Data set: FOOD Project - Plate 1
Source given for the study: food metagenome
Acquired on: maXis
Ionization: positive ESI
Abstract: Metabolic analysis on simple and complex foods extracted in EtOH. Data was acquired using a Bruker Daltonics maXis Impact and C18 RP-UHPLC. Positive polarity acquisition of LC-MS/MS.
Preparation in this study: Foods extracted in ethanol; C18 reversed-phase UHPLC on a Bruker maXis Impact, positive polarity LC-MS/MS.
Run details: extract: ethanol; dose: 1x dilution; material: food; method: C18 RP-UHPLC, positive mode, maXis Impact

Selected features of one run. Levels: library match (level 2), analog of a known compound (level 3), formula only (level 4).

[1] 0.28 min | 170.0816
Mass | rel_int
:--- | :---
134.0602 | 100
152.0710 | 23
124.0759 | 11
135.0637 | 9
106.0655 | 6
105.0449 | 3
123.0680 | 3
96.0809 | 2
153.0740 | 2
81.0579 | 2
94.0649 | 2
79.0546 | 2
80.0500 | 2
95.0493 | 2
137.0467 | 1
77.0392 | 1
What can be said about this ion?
Putatively pyridoxine (C8H11NO3, [M+H]+): Cc1ncc(CO)c(CO)c1O.
Peaks:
m/z 152.0710 C8H10NO2+ loss of H2O
m/z 134.0602 C8H8NO+ loss of 2 H2O
m/z 124.0759 C7H10NO+ loss of CH2O2
m/z 106.0655 C7H8N+ loss of CH2O2 + H2O
m/z 96.0809 C6H10N+ loss of C2H2O3
m/z 94.0649 C6H8N+ loss of C2H4O3
m/z 80.0500 C5H6N+ loss of C3H6O3
m/z 79.0546 C6H7+ loss of C2H5NO3
m/z 77.0392 C6H5+ loss of C2H7NO3

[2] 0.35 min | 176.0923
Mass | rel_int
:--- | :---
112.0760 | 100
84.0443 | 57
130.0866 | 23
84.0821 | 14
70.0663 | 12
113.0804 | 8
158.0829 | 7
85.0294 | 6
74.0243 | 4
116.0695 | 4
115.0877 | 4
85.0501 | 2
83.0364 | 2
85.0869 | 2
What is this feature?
Level 3: C7H13NO4 | [M+H]+ | CCNC(CCC(=O)O)C(=O)O or isomer.
Peaks:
m/z 130.0866 C6H12NO2+ loss of CH2O2
m/z 112.0760 C6H10NO+ loss of CH2O2 + H2O
m/z 85.0294 C4H5O2+ loss of C3H9NO2
m/z 84.0443 C4H6NO+ loss of C3H8O3

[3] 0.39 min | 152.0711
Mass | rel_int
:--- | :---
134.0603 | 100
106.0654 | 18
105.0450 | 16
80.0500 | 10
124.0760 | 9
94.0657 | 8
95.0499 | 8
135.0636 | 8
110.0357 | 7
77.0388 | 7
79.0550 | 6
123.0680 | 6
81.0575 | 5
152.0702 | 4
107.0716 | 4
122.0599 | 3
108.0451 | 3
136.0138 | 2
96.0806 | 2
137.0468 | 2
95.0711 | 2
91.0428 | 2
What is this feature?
Ion formula C8H10NO2+; adduct and structure open. Confidence 1.00.
Peaks:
m/z 152.0702 C8H10NO2+ precursor
m/z 134.0603 C8H8NO+ loss of H2O
m/z 124.0760 C7H10NO+ loss of CO
m/z 106.0654 C7H8N+ loss of CH2O2
m/z 95.0499 C6H7O+ loss of C2H3NO
m/z 94.0657 C6H8N+ loss of C2H2O2
m/z 80.0500 C5H6N+ loss of C3H4O2
m/z 79.0550 C6H7+ loss of C2H3NO2
m/z 77.0388 C6H5+ loss of C2H5NO2

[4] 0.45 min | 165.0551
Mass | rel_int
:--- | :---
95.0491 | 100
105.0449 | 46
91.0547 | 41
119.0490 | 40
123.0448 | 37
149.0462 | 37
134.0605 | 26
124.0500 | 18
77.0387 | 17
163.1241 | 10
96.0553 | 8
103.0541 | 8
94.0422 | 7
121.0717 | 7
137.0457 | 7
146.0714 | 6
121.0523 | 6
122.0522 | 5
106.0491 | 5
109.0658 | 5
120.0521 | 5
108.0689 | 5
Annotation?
Ion formula C9H9O3+; adduct and structure open. Another ion of the same compound would help confirm this. Confidence 0.98.
Peaks:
m/z 123.0448 C7H7O2+ loss of C2H2O
m/z 119.0490 C8H7O+ loss of CH2O2
m/z 109.0658 C7H9O+ loss of C2O2
m/z 103.0541 C8H7+ loss of CH2O3
m/z 95.0491 C6H7O+ loss of C3H2O2
m/z 91.0547 C7H7+ loss of C2H2O3
m/z 77.0387 C6H5+ loss of C3H4O3

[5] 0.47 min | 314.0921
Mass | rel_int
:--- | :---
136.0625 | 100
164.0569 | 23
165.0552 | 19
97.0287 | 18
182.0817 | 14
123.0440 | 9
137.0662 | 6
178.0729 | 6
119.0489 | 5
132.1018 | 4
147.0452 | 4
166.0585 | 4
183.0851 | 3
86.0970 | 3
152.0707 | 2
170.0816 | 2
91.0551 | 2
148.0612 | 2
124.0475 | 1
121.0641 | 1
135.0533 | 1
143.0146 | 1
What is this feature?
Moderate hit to 5'-Deoxy-5'-(methylsulfinyl)adenosine, CS(=O)CC1OC(n2cnc3c(N)ncnc32)C(O)C1O; C11H15N5O4S as [M+H]+. The formula is firmer than the structure.
Peaks:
m/z 178.0729 C7H8N5O+
m/z 164.0569 C6H6N5O+
m/z 152.0707 C8H10NO2+
m/z 148.0612 C5H10NO4+
m/z 136.0625 C5H6N5+
m/z 97.0287 C5H5O2+

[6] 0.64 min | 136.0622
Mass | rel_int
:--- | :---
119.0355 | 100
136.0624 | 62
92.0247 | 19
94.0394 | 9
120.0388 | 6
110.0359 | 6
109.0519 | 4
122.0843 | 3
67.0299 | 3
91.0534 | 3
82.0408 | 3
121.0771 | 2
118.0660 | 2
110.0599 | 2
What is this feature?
Putatively Adenine (C5H5N5, [M+H]+): Nc1nc[nH]c2ncnc1-2.
Peaks:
m/z 136.0624 C5H6N5+ precursor
m/z 119.0355 C5H3N4+ loss of NH3
m/z 109.0519 C4H5N4+ loss of HCN
m/z 94.0394 C4H4N3+ loss of CH2N2
m/z 92.0247 C4H2N3+ loss of CH4N2
m/z 82.0408 C3H4N3+ loss of C2H2N2
m/z 67.0299 C3H3N2+ loss of C2H3N3

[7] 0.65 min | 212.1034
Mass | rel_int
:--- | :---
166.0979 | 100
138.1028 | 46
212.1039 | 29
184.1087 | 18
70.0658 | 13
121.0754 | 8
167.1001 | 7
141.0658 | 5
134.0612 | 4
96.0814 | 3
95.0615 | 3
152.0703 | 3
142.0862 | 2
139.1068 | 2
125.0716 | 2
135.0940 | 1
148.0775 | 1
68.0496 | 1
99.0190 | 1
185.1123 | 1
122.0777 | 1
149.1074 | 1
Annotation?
C9H14N3O3+; most likely C9H13N3O3 as [M+H]+. No structure assigned. Confidence 0.94.
Peaks:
m/z 212.1039 C9H14N3O3+ precursor
m/z 184.1087 C8H14N3O2+ loss of CO
m/z 166.0979 C8H12N3O+ loss of CH2O2
m/z 141.0658 C6H9N2O2+ loss of C3H5NO
m/z 138.1028 C7H12N3+ loss of C2H2O3
m/z 134.0612 C8H8NO+ loss of CH6N2O2
m/z 121.0754 C7H9N2+ loss of C2H5NO3
m/z 70.0658 C4H8N+

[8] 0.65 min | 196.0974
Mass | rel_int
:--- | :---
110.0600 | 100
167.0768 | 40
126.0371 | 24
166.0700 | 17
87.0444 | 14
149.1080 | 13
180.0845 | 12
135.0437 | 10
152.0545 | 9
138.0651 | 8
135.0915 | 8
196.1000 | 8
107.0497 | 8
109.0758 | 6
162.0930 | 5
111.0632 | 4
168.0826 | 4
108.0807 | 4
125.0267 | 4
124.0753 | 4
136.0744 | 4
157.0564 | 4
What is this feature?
C10H14NO3+; most likely C10H13NO3 as [M+H]+. No structure assigned. Confidence 0.91.
Peaks:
m/z 135.0437 C8H7O2+ loss of C2H7NO
m/z 110.0600 C6H8NO+ loss of C4H6O2
m/z 108.0807 C7H10N+ loss of C3H4O3
m/z 107.0497 C7H7O+ loss of C3H7NO2
m/z 87.0444 C4H7O2+

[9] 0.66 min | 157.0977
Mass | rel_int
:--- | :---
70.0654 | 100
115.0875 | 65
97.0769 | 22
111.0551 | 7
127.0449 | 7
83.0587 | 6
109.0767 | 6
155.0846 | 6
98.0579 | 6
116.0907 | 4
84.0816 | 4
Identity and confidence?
C7H13N2O2+; most likely C7H12N2O2 as [M+H]+. No structure assigned. Confidence 0.91.
Peaks:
m/z 115.0875 C5H11N2O+ loss of C2H2O
m/z 111.0551 C5H7N2O+ loss of C2H6O
m/z 109.0767 C6H9N2+ loss of CH4O2
m/z 97.0769 C5H9N2+ loss of C2H4O2
m/z 84.0816 C5H10N+ loss of C2H3NO2
m/z 70.0654 C4H8N+ loss of C3H5NO2
Candidates, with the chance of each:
26% CC(=O)NC1CCCNC1=O as [M+H]+
5% N-(1-formylpyrrolidin-2-yl)acetamide, CC(=O)NC1CCCN1C=O as [M+H]+
3% N-Alpha-Acetyl-Ornithine, CC(=O)NC(CCCN)C(=O)O as [M+H-H2O]+
66% none of these

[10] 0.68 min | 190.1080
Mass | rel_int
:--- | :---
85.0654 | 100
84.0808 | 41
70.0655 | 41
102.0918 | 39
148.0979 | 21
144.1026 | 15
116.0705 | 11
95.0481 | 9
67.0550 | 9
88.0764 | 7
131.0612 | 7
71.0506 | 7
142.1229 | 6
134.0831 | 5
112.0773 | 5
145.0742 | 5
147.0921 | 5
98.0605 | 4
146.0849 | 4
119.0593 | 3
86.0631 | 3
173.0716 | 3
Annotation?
Ion formula C8H16NO4+; adduct and structure open. Confidence 1.00.
Peaks:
m/z 148.0979 C6H14NO3+ loss of C2H2O
m/z 144.1026 C7H14NO2+ loss of CH2O2
m/z 116.0705 C5H10NO2+ loss of C3H6O2
m/z 102.0918 C5H12NO+ loss of C3H4O3
m/z 98.0605 C5H8NO+ loss of C3H8O3
m/z 88.0764 C4H10NO+
m/z 85.0654 C5H9O+
m/z 84.0808 C5H10N+
m/z 70.0655 C4H8N+
m/z 67.0550 C5H7+

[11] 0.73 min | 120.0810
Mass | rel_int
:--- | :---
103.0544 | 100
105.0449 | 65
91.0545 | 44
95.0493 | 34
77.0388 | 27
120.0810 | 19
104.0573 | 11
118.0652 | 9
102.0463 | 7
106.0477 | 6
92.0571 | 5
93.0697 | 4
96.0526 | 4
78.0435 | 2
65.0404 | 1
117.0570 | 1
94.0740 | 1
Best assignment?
Ion formula C8H10N+; adduct and structure open. Confidence 1.00.
Peaks:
m/z 120.0810 C8H10N+ precursor
m/z 103.0544 C8H7+ loss of NH3
m/z 93.0697 C7H9+ loss of HCN
m/z 91.0545 C7H7+ loss of CH3N
m/z 77.0388 C6H5+ loss of C2H5N

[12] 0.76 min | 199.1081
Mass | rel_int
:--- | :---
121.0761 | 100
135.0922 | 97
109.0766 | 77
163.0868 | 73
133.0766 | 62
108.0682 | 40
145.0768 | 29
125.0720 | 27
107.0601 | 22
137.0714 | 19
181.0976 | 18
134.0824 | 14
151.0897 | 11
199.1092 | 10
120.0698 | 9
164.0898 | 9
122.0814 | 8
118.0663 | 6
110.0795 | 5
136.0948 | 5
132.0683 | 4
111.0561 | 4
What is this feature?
Ion formula C9H15N2O3+; adduct and structure open. Likely class: Diazines. Confidence 1.00.
Peaks:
m/z 199.1092 C9H15N2O3+ precursor
m/z 181.0976 C9H13N2O2+ loss of H2O
m/z 163.0868 C9H11N2O+ loss of 2 H2O
m/z 145.0768 C9H9N2+ loss of 3 H2O
m/z 137.0714 C7H9N2O+ loss of C2H6O2
m/z 135.0922 C8H11N2+ loss of CH2O2 + H2O
m/z 133.0766 C8H9N2+ loss of CH6O3
m/z 125.0720 C6H9N2O+ loss of C3H6O2
m/z 121.0761 C7H9N2+ loss of C2H6O3
m/z 118.0663 C8H8N+ loss of CH7NO3
m/z 111.0561 C5H7N2O+ loss of C4H8O2
m/z 109.0766 C6H9N2+ loss of C3H6O3
m/z 108.0682 C6H8N2+•
m/z 107.0601 C6H7N2+ loss of C3H8O3

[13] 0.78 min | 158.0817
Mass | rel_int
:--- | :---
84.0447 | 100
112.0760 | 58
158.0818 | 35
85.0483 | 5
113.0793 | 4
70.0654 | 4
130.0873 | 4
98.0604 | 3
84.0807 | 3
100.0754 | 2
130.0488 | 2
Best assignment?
Ion formula C7H12NO3+; adduct and structure open. Confidence 1.00.
Peaks:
m/z 158.0818 C7H12NO3+ precursor
m/z 112.0760 C6H10NO+ loss of CH2O2
m/z 84.0447 C4H6NO+ loss of C3H6O2

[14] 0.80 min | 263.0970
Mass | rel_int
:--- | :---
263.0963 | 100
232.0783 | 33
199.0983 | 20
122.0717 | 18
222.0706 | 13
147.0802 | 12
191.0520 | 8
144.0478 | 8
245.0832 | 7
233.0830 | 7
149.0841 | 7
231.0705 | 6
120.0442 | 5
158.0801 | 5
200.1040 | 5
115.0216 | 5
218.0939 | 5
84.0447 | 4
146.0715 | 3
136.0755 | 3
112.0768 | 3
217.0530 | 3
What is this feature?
Ion formula probably C12H15N4OS+. Another ion of the same compound would help confirm this. Confidence 0.76.
Peaks:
m/z 263.0963 C12H15N4OS+ precursor
m/z 232.0783 C11H12N4S+•
m/z 231.0705 C11H11N4S+ loss of CH4O
m/z 222.0706 C10H12N3OS+ loss of C2H3N
m/z 199.0983 C11H11N4+ loss of CH4OS
m/z 191.0520 C9H9N3S+•
m/z 149.0841 C9H11NO+•
m/z 147.0802 C10H11O+
m/z 146.0715 C8H8N3+
m/z 144.0478 C6H10NOS+
m/z 136.0755 C8H10NO+
m/z 122.0717 C6H8N3+
m/z 120.0442 C7H6NO+
m/z 115.0216 C5H7OS+
m/z 112.0768 C6H10NO+
m/z 84.0447 C4H6NO+

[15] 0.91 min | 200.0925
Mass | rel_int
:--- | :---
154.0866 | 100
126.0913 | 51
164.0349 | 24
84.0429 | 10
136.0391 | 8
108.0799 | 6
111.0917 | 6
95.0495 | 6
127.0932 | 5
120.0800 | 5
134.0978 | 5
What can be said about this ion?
Ion formula C9H14NO4+; adduct and structure open. Confidence 1.00.
Peaks:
m/z 154.0866 C8H12NO2+ loss of CH2O2
m/z 136.0391 C7H6NO2+ loss of C2H8O2
m/z 126.0913 C7H12NO+ loss of C2H2O3
m/z 95.0495 C6H7O+

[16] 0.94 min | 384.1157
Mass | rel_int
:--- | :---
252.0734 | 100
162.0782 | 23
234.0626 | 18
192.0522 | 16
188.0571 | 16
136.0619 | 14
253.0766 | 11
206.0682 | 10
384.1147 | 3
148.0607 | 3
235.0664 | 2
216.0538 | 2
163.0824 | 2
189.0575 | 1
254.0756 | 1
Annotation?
Neutral formula C14H17N5O8 ([M+H]+); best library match S-N6-succinyladenosine, SMILES O=C(O)CC(Nc1ncnc2c1ncn2C1OC(CO)C(O)C1O)C(=O)O.
Peaks:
m/z 384.1147 C14H18N5O8+ precursor
m/z 252.0734 C9H10N5O4+ (piece *n1cnc2c(NC(CC(=O)O)C(=O)O)ncnc21)
m/z 206.0682 C8H8N5O2+
m/z 192.0522 C7H6N5O2+
m/z 188.0571 C8H6N5O+
m/z 162.0782 C7H8N5+
m/z 148.0607 C5H10NO4+
m/z 136.0619 C5H6N5+ protonated adenine

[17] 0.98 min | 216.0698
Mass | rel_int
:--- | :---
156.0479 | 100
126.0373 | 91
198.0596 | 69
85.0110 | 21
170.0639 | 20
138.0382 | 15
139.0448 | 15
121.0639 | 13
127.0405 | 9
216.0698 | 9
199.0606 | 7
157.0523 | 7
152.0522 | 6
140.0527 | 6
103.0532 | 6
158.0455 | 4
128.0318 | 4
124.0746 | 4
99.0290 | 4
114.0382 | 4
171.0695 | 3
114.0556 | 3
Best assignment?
C9H14NO3S+; most likely C9H13NO3S as [M+H]+. No structure assigned. Confidence 0.92.
Peaks:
m/z 216.0698 C9H14NO3S+ precursor
m/z 198.0596 C9H12NO2S+ loss of H2O
m/z 170.0639 C8H12NOS+ loss of CH2O2
m/z 156.0479 C7H10NOS+ loss of C2H4O2
m/z 140.0527 C7H10NS+ loss of C2H4O3
m/z 139.0448 C7H9NS+•
m/z 138.0382 C7H8NS+ loss of C2H6O3
m/z 126.0373 C6H8NS+ loss of C3H6O3
m/z 85.0110 C4H5S+

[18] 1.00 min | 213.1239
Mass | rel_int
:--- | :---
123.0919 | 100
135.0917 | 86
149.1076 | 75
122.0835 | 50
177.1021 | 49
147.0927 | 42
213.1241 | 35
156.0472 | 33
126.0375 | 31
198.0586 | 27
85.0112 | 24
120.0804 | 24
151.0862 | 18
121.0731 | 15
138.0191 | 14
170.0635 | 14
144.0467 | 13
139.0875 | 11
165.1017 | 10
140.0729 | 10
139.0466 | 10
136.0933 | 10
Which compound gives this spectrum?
C10H17N2O3+; most likely C10H16N2O3 as [M+H]+. No structure assigned. Confidence 0.95.
Peaks:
m/z 213.1241 C10H17N2O3+ precursor
m/z 177.1021 C10H13N2O+ loss of 2 H2O
m/z 151.0862 C8H11N2O+ loss of C2H6O2
m/z 149.1076 C9H13N2+ loss of CH2O2 + H2O
m/z 147.0927 C9H11N2+ loss of CH6O3
m/z 139.0875 C7H11N2O+ loss of C3H6O2
m/z 135.0917 C8H11N2+ loss of C2H6O3
m/z 123.0919 C7H11N2+ loss of C3H6O3
m/z 122.0835 C7H10N2+•
m/z 120.0804 C8H10N+ loss of C2H7NO3
Candidates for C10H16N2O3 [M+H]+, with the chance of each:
13% 4-(5,6-dimethylpyrazin-2-yl)butane-1,2,3-triol, Cc1ncc(CC(O)C(O)CO)nc1C
6% Cc1cnc(C)c(CC(O)C(O)CO)n1 (in silico)
3% Cc1cnc(CC(O)C(O)CO)c(C)n1 (in silico)
78% none of these

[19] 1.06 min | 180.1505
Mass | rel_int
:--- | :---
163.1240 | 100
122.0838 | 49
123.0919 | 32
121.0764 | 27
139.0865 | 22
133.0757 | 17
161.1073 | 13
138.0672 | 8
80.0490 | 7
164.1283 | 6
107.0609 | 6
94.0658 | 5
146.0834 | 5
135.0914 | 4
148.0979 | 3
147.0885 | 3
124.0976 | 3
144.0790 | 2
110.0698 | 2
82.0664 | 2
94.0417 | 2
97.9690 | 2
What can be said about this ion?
C10H18N3+; most likely C10H17N3 as [M+H]+. No structure assigned. Confidence 0.93.
Peaks:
m/z 163.1240 C10H15N2+ loss of NH3
m/z 123.0919 C7H11N2+ loss of C3H7N
m/z 122.0838 C7H10N2+•
m/z 121.0764 C7H9N2+ loss of C3H9N
m/z 107.0609 C6H7N2+ loss of C4H11N
m/z 94.0658 C6H8N+ loss of C4H10N2
m/z 80.0490 C5H6N+

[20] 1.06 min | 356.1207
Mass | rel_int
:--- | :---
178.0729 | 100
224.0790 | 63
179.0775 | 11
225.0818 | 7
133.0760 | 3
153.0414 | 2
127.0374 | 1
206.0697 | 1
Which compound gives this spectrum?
C13H18N5O7+; most likely C13H17N5O7 as [M+H]+. No structure assigned. Confidence 0.98.
Peaks:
m/z 224.0790 C8H10N5O3+
m/z 178.0729 C7H8N5O+
Candidates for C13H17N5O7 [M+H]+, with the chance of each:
24% CC(Nc1nc(O)c2ncn(C3OC(CO)C(O)C3O)c2n1)C(=O)O
4% CC(C(=O)O)C12N=CN(C3OC(CO)C(O)C3O)C1=NC(=N)NC2=O
72% none of these

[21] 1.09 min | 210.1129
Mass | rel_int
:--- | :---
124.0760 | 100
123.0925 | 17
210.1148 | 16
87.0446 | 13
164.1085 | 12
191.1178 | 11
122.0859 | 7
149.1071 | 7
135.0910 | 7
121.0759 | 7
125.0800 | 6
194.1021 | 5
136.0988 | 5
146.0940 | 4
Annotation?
C11H16NO3+; most likely C11H15NO3 as [M+H]+. No structure assigned. Confidence 0.99.
Peaks:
m/z 210.1148 C11H16NO3+ precursor
m/z 124.0760 C7H10NO+ loss of C4H6O2
m/z 87.0446 C4H7O2+

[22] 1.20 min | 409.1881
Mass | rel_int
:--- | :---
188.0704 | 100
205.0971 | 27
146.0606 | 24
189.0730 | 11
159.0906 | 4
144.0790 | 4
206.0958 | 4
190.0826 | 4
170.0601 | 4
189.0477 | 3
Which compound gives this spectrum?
Ion formula C22H25N4O4+; adduct and structure open. Likely class: Indoles and derivatives. Confidence 0.99.
Peaks:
m/z 205.0971 C11H13N2O2+
m/z 188.0704 C11H10NO2+
m/z 146.0606 C9H8NO+
Candidates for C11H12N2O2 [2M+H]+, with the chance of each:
30% Tryptophan, NC(Cc1c[nH]c2ccccc12)C(=O)O
70% none of these

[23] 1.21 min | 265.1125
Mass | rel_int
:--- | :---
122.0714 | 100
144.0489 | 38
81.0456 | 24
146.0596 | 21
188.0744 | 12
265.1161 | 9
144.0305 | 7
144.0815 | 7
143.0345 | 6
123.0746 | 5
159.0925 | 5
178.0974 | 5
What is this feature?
Ion formula C12H17N4OS+; adduct and structure open. Confidence 1.00.
Peaks:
m/z 178.0974 C9H12N3O+ loss of C3H5NS
m/z 159.0925 C10H11N2+
m/z 146.0596 C9H8NO+
m/z 144.0815 C10H10N+
m/z 144.0489 C6H10NOS+
m/z 122.0714 C6H8N3+
m/z 81.0456 C4H5N2+

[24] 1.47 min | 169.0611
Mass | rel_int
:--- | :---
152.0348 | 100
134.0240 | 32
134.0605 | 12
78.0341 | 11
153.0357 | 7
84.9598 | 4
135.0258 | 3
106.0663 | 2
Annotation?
Ion formula C7H9N2O3+; adduct and structure open. Confidence 0.99.
Peaks:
m/z 152.0348 C7H6NO3+ loss of NH3
m/z 134.0240 C7H4NO2+ loss of H2O + NH3
m/z 78.0341 C5H4N+ loss of C2H5NO3
Candidates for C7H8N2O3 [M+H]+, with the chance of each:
16% 3-hydrazinyl-4-hydroxybenzoic acid, NNc1cc(C(=O)O)ccc1O
5% 5-hydrazinyl-2-hydroxybenzoic acid, NNc1ccc(O)c(C(=O)O)c1
4% NNc1c(O)cccc1C(=O)O (in silico)
4% 3-hydrazinyl-2-hydroxybenzoic acid, NNc1cccc(C(=O)O)c1O
71% none of these

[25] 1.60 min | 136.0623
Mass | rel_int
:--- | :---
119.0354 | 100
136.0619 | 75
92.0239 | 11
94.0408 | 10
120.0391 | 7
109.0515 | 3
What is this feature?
Ion formula C5H6N5+; adduct and structure open. Confidence 1.00.
Peaks:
m/z 136.0619 C5H6N5+ precursor
m/z 119.0354 C5H3N4+ loss of NH3
m/z 94.0408 C4H4N3+ loss of CH2N2
m/z 92.0239 C4H2N3+ loss of CH4N2
